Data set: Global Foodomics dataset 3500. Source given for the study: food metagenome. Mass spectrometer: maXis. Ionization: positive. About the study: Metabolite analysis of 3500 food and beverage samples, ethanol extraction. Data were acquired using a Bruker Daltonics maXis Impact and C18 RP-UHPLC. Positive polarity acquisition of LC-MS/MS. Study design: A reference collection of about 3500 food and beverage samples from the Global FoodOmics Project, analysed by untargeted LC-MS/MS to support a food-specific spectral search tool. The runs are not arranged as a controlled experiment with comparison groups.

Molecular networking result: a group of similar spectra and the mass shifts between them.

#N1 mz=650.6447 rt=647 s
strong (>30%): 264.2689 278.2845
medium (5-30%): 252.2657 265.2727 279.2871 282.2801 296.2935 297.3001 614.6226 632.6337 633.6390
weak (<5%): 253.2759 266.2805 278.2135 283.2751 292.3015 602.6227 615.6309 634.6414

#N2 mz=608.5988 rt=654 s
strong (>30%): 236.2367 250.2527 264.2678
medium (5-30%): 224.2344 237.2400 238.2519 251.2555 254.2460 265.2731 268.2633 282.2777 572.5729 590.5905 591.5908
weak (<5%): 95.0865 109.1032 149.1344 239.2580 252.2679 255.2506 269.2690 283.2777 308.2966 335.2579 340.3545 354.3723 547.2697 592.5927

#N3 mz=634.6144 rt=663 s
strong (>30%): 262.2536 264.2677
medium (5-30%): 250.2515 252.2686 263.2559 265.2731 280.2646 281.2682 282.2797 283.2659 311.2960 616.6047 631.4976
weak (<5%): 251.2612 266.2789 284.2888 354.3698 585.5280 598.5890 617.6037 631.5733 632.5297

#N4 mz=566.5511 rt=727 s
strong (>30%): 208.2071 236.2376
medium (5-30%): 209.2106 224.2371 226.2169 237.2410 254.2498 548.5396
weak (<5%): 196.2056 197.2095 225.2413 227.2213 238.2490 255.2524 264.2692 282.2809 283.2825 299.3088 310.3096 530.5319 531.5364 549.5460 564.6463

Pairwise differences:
N2 - N4: 42.0477 (+C3H6)
N3 - N2: 26.0156 (+C2H2)
N1 - N2: 42.0459 (+C3H6)

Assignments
N4: Likely formula C36H71NO3 ([M+H]+, ion C36H72NO3+).
N2: ceramide; Cer 39:1;O2; C39H77NO3; [M+H]+.
N3: Lipid: Cer 41:2;O2 (C41H79NO3, [M+H]+).
N1: ceramide; Cer 42:1;O2; C42H83NO3; [M+H]+.
